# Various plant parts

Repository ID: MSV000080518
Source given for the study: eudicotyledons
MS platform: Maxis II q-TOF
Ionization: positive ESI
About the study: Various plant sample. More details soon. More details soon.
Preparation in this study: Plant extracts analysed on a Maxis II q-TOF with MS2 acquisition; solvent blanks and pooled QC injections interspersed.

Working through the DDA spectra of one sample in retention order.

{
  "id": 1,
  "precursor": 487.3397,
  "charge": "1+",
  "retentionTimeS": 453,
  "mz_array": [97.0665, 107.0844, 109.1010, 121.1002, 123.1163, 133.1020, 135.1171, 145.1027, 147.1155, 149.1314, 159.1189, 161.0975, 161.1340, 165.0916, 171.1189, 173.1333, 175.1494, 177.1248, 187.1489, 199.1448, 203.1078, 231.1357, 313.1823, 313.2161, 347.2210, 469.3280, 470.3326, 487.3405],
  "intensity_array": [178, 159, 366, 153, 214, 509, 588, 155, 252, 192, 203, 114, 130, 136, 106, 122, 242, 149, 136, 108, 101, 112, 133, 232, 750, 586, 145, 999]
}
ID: Composition C30H47O5+; not identified further.
Fragment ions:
- 107.0844 = C8H11+
- 109.1010 = C8H13+
- 123.1163 = C9H15+
- 149.1314 = C11H17+
- 165.0916 = C10H13O2+
- 313.2161 = C21H29O2+
- 347.2210 = C21H31O4+
- 469.3280 = C30H45O4+ loss of H2O
- 487.3405 = C30H47O5+ (precursor)

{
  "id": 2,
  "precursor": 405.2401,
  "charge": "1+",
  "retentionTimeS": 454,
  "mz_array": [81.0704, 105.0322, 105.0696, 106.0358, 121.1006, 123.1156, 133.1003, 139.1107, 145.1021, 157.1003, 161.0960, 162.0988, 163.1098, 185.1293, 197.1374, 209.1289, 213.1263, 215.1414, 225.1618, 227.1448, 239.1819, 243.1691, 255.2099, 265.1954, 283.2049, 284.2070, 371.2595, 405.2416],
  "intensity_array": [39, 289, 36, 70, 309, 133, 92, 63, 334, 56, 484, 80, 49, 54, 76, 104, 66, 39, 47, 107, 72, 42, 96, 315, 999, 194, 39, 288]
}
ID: Composition C27H33O3+; not identified further.
Fragment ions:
- 105.0322 = C7H5O+
- 123.1156 = C9H15+
- 139.1107 = C9H15O+
- 157.1003 = C12H13+
- 161.0960 = C11H13O+
- 213.1263 = C15H17O+
- 225.1618 = C17H21+
- 255.2099 = C19H27+
- 265.1954 = C20H25+
- 283.2049 = C20H27O+
- 405.2416 = C27H33O3+ (precursor)

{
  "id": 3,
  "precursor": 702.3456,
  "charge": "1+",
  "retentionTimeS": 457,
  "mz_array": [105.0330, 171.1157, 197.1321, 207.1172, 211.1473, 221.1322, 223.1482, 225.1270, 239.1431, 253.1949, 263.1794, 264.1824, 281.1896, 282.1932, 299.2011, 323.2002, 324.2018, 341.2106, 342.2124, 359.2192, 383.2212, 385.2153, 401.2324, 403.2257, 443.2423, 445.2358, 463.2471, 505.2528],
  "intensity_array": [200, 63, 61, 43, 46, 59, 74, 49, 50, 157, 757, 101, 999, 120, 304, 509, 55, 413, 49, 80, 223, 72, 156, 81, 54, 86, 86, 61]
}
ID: Ion C37H52NO12+, likely [M+NH4]+ of C37H48O12; structure open.
Fragment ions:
- 105.0330 = C7H5O+
- 171.1157 = C13H15+
- 197.1321 = C15H17+
- 207.1172 = C16H15+
- 211.1473 = C16H19+
- 221.1322 = C17H17+
- 223.1482 = C17H19+
- 225.1270 = C16H17O+
- 239.1431 = C17H19O+
- 253.1949 = C19H25+
- 263.1794 = C20H23+
- 281.1896 = C20H25O+
- 299.2011 = C20H27O2+
- 323.2002 = C22H27O2+
- 341.2106 = C22H29O3+
- 359.2192 = C22H31O4+
- 383.2212 = C24H31O4+
- 385.2153 = C27H29O2+
- 401.2324 = C24H33O5+
- 403.2257 = C27H31O3+
- 443.2423 = C26H35O6+
- 445.2358 = C29H33O4+
- 463.2471 = C29H35O5+
